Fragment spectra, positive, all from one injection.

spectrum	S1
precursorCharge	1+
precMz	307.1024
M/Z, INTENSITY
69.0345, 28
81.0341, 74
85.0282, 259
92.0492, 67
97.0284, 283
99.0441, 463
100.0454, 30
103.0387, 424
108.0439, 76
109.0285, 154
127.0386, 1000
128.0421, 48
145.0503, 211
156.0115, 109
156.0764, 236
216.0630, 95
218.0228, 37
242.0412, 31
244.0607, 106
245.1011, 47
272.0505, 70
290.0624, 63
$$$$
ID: Ion formula C12H19O9+; adduct and structure open. Estimated probability 0.98. tR 4.3 min.
Ranked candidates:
CC(O)(CC(=O)O)CC(=O)OCC1OC(O)C(O)C(O)C1O as [M+H-H2O]+, p=0.30
CC(O)(CC(=O)O)CC(=O)OC(=O)CC(C)(O)CC(=O)O as [M+H]+, p=0.18
CC(O)(CC(=O)O)CC(=O)OC(C)(CC(=O)O)CC(=O)O as [M+H]+, p=0.05
other, p=0.47
Peak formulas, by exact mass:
m/z 81.0341 C5H5O+
m/z 85.0282 C4H5O2+
m/z 97.0284 C5H5O2+
m/z 99.0441 C5H7O2+
m/z 103.0387 C4H7O3+
m/z 109.0285 C6H5O2+
m/z 127.0386 C6H7O3+
m/z 145.0503 C6H9O4+
m/z 245.1011 C11H17O6+ (CH2O3 lost)

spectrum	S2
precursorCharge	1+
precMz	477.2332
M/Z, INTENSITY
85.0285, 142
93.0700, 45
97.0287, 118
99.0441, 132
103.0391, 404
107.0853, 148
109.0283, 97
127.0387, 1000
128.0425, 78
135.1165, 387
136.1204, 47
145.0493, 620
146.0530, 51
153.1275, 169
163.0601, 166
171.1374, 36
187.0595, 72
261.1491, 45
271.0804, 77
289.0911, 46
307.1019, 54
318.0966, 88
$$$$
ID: Likely formula C22H36O11 ([M+H]+, ion C22H37O11+). Likely class: Saccharolipids. Estimated probability 0.85. tR 4.4 min.
Peak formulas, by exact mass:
m/z 85.0285 C4H5O2+
m/z 93.0700 C7H9+
m/z 97.0287 C5H5O2+
m/z 99.0441 C5H7O2+
m/z 103.0391 C4H7O3+
m/z 107.0853 C8H11+
m/z 109.0283 C6H5O2+
m/z 127.0387 C6H7O3+
m/z 135.1165 C10H15+
m/z 145.0493 C6H9O4+
m/z 153.1275 C10H17O+
m/z 163.0601 C6H11O5+
m/z 187.0595 C8H11O5+
m/z 261.1491 C16H21O3+
m/z 271.0804 C12H15O7+
m/z 289.0911 C12H17O8+
m/z 307.1019 C12H19O9+

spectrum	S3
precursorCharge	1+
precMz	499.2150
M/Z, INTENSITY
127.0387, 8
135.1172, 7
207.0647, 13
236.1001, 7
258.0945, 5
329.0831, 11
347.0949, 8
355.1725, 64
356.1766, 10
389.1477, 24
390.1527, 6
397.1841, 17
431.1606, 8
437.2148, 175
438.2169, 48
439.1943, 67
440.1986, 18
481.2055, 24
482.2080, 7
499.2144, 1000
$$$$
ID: Likely formula C22H36O11 ([M+Na]+, ion C22H36NaO11+). Estimated probability 0.98. tR 4.4 min.
Ranked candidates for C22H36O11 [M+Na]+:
CC(O)(CC(=O)O)CC(=O)OCC1OC(OC2CC3C(O)CC2(C)C3(C)C)C(O)C(O)C1O, p=0.21
other, p=0.79
Peak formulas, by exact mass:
m/z 127.0387 C6H7O3+
m/z 135.1172 C10H15+
m/z 207.0647 C11H11O4+
m/z 329.0831 C12H18NaO9+
m/z 347.0949 C12H20NaO10+
m/z 355.1725 C16H28NaO7+
m/z 397.1841 C18H30NaO8+
m/z 437.2148 C21H34NaO8+ (CH2O3 lost)
m/z 439.1943 C20H32NaO9+ (C2H4O2 lost)
m/z 481.2055 C22H34NaO10+ (H2O lost)
m/z 499.2144 C22H36NaO11+ (precursor)

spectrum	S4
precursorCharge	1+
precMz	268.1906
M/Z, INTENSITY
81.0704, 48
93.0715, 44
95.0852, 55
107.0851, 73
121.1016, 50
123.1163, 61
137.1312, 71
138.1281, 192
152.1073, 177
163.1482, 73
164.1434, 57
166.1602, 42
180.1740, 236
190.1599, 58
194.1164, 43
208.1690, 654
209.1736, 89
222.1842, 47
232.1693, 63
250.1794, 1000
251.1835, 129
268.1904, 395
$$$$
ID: Likely formula C15H25NO3 ([M+H]+, ion C15H26NO3+). Estimated probability 0.94. tR 4.4 min.
Peak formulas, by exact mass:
m/z 81.0704 C6H9+
m/z 95.0852 C7H11+
m/z 107.0851 C8H11+
m/z 121.1016 C9H13+
m/z 123.1163 C9H15+
m/z 138.1281 C9H16N+
m/z 152.1073 C9H14NO+
m/z 163.1482 C12H19+
m/z 164.1434 C11H18N+
m/z 180.1740 C12H22N+ (C3H4O3 lost)
m/z 190.1599 C13H20N+ (C2H6O3 lost)
m/z 208.1690 C13H22NO+ (C2H4O2 lost)
m/z 222.1842 C14H24NO+ (CH2O2 lost)
m/z 232.1693 C15H22NO+ (2 H2O lost)
m/z 250.1794 C15H24NO2+ (H2O lost)
m/z 268.1904 C15H26NO3+ (precursor)

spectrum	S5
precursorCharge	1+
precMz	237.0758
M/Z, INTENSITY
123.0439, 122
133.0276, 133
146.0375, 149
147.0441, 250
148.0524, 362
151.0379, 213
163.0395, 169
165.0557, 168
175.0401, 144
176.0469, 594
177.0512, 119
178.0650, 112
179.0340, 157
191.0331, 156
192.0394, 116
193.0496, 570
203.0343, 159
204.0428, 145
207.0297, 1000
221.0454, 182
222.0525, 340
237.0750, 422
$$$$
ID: Ion formula C12H13O5+; adduct and structure open. Estimated probability 1.00. tR 4.5 min.
Peak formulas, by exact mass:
m/z 123.0439 C7H7O2+
m/z 133.0276 C8H5O2+
m/z 147.0441 C9H7O2+ (C3H6O3 lost)
m/z 148.0524 C9H8O2+•
m/z 151.0379 C8H7O3+ (C4H6O2 lost)
m/z 163.0395 C9H7O3+ (C3H6O2 lost)
m/z 176.0469 C10H8O3+•
m/z 179.0340 C9H7O4+ (C3H6O lost)
m/z 191.0331 C10H7O4+ (C2H6O lost)
m/z 193.0496 C10H9O4+ (C2H4O lost)
m/z 203.0343 C11H7O4+ (CH6O lost)
m/z 207.0297 C10H7O5+ (C2H6 lost)
m/z 222.0525 C11H10O5+•
m/z 237.0750 C12H13O5+ (precursor)

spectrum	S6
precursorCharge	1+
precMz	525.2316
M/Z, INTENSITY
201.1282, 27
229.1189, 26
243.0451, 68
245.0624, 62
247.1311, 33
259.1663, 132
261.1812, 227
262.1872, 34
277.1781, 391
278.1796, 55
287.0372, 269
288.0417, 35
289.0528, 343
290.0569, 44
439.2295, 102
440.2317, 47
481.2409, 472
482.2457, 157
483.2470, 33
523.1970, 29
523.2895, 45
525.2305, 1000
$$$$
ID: Likely formula C24H38O11 ([M+Na]+, ion C24H38NaO11+). Estimated probability 0.93. tR 4.5 min.
Peak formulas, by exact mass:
m/z 201.1282 C14H17O+
m/z 229.1189 C13H18NaO2+
m/z 245.0624 C8H14NaO7+
m/z 247.1311 C13H20NaO3+
m/z 259.1663 C15H24NaO2+
m/z 277.1781 C15H26NaO3+
m/z 287.0372 C9H12NaO9+
m/z 289.0528 C9H14NaO9+
m/z 439.2295 C21H36NaO8+ (C3H2O3 lost)
m/z 481.2409 C23H38NaO9+ (CO2 lost)
m/z 525.2305 C24H38NaO11+ (precursor)

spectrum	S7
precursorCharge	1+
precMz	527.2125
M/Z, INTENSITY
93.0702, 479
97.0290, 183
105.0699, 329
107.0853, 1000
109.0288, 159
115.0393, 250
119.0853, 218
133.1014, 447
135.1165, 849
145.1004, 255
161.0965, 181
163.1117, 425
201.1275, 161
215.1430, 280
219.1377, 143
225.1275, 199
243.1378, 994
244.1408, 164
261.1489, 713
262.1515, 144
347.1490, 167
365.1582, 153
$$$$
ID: Best ion formula, uncertain: C25H35O12+. Estimated probability 0.70. tR 4.6 min.
Peak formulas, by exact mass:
m/z 93.0702 C7H9+
m/z 97.0290 C5H5O2+
m/z 105.0699 C8H9+
m/z 107.0853 C8H11+
m/z 109.0288 C6H5O2+
m/z 115.0393 C5H7O3+
m/z 119.0853 C9H11+
m/z 133.1014 C10H13+
m/z 135.1165 C10H15+
m/z 145.1004 C11H13+
m/z 161.0965 C11H13O+
m/z 163.1117 C11H15O+
m/z 201.1275 C14H17O+
m/z 215.1430 C15H19O+
m/z 219.1377 C14H19O2+
m/z 225.1275 C16H17O+
m/z 243.1378 C16H19O2+
m/z 261.1489 C16H21O3+
m/z 347.1490 C19H23O6+
m/z 365.1582 C19H25O7+

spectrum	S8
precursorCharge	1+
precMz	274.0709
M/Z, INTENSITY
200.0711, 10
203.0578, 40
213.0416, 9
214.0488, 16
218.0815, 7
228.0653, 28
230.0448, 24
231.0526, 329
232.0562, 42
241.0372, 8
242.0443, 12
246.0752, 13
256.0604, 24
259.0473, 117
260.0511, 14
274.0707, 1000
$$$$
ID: Likely formula C14H11NO5 ([M+H]+, ion C14H12NO5+). Estimated probability 0.99. tR 4.6 min.
Peak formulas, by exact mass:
m/z 203.0578 C11H9NO3+•
m/z 228.0653 C13H10NO3+ (CH2O2 lost)
m/z 230.0448 C12H8NO4+ (C2H4O lost)
m/z 231.0526 C12H9NO4+•
m/z 256.0604 C14H10NO4+ (H2O lost)
m/z 259.0473 C13H9NO5+•
m/z 274.0707 C14H12NO5+ (precursor)

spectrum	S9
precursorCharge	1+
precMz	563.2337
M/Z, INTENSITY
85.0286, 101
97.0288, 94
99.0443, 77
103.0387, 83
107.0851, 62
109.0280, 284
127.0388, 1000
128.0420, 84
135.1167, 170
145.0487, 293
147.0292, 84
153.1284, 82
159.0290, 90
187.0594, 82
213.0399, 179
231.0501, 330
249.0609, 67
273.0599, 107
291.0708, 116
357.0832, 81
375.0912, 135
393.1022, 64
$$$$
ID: Likely formula C25H38O14 ([M+H]+, ion C25H39O14+). Estimated probability 0.95. tR 4.6 min.
Peak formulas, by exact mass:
m/z 85.0286 C4H5O2+
m/z 97.0288 C5H5O2+
m/z 99.0443 C5H7O2+
m/z 103.0387 C4H7O3+
m/z 107.0851 C8H11+
m/z 109.0280 C6H5O2+
m/z 127.0388 C6H7O3+
m/z 135.1167 C10H15+
m/z 145.0487 C6H9O4+
m/z 147.0292 C5H7O5+
m/z 159.0290 C6H7O5+
m/z 187.0594 C8H11O5+
m/z 213.0399 C9H9O6+
m/z 231.0501 C9H11O7+
m/z 249.0609 C9H13O8+
m/z 273.0599 C11H13O8+
m/z 291.0708 C11H15O9+
m/z 375.0912 C15H19O11+
m/z 393.1022 C15H21O12+

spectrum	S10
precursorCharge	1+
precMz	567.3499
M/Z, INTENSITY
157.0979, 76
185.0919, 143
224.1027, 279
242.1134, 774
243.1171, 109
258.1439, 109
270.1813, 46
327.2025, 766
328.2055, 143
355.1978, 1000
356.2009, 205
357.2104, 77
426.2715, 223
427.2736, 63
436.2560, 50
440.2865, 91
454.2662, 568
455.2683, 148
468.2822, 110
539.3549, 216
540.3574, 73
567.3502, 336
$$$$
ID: Likely formula C27H46N6O7 ([M+H]+, ion C27H47N6O7+). Estimated probability 1.00. tR 4.7 min.
Ranked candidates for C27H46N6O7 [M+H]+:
Cyclo(glycylleucylvalylleucylprolylseryl), CC(C)CC1N=C(O)C(C(C)C)N=C(O)C(CC(C)C)N=C(O)CN=C(O)C(CO)N=C(O)C2CCCN2C1=O, p=0.09
CCC(C)C1NC(=O)CNC(=O)C(CO)NC(=O)C2CCCN2C(=O)C(C(C)CC)NC(=O)C(C(C)C)NC1=O (in silico), p=0.06
other, p=0.85
Peak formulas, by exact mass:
m/z 157.0979 C7H13N2O2+
m/z 185.0919 C8H13N2O3+
m/z 224.1027 C10H14N3O3+
m/z 242.1134 C10H16N3O4+
m/z 258.1439 C11H20N3O4+
m/z 270.1813 C13H24N3O3+
m/z 327.2025 C15H27N4O4+
m/z 355.1978 C16H27N4O5+
m/z 426.2715 C20H36N5O5+
m/z 436.2560 C21H34N5O5+
m/z 440.2865 C21H38N5O5+
m/z 454.2662 C21H36N5O6+
m/z 468.2822 C22H38N5O6+ (C5H9NO lost)
m/z 539.3549 C26H47N6O6+ (CO lost)
m/z 567.3502 C27H47N6O7+ (precursor)

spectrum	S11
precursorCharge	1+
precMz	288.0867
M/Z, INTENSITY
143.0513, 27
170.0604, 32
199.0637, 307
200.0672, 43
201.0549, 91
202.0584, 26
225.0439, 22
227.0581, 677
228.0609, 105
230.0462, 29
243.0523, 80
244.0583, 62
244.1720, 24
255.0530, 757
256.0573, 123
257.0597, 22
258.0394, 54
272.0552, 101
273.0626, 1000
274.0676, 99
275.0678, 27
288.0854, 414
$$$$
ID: Likely formula C15H13NO5 ([M+H]+, ion C15H14NO5+). Estimated probability 1.00. tR 4.7 min.
Ranked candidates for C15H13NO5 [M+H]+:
COc1cc2[nH]c3c(O)cccc3c(=O)c2c(O)c1OC (in silico), p=0.09
COc1c(O)c(OC)c2c(c1O)-c1nccc(C)c1C2=O (in silico), p=0.03
other, p=0.88
Peak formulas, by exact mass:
m/z 201.0549 C12H9O3+ (C3H5NO2 lost)
m/z 227.0581 C13H9NO3+•
m/z 255.0530 C14H9NO4+•
m/z 258.0394 C13H8NO5+ (C2H6 lost)
m/z 272.0552 C14H10NO5+ (CH4 lost)
m/z 273.0626 C14H11NO5+•
m/z 288.0854 C15H14NO5+ (precursor)

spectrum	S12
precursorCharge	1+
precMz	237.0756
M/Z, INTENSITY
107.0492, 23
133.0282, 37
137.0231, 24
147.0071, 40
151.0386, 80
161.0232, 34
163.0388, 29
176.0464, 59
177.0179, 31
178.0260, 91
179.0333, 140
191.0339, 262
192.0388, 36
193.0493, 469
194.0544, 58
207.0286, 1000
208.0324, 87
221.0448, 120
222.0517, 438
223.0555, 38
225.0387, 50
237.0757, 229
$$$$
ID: Likely formula C12H12O5 ([M+H]+, ion C12H13O5+). Estimated probability 1.00. tR 4.8 min.
Ranked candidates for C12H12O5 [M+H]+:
5,7,8-Trimethoxycoumarin, COc1cc(OC)c2ccc(=O)oc2c1OC, p=0.26
5,6,7-Trimethoxycoumarin, COc1cc2oc(=O)ccc2c(OC)c1OC, p=0.14
5,6,7-trimethoxyisochromen-1-one, COc1cc2c(=O)occc2c(OC)c1OC, p=0.03
other, p=0.57
Peak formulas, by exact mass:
m/z 151.0386 C8H7O3+ (C4H6O2 lost)
m/z 179.0333 C9H7O4+ (C3H6O lost)
m/z 191.0339 C10H7O4+ (C2H6O lost)
m/z 193.0493 C10H9O4+ (C2H4O lost)
m/z 207.0286 C10H7O5+ (C2H6 lost)
m/z 221.0448 C11H9O5+ (CH4 lost)
m/z 222.0517 C11H10O5+•
m/z 237.0757 C12H13O5+ (precursor)

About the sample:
Source given for the study: food metagenome
Instrument: maXis
Extract: ethanol-water
Material: food
Method: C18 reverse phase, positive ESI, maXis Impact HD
Title: GFOP - Food - Plate1-26;28
Keywords: Food, Global FoodOmics, GFOP, Beverage
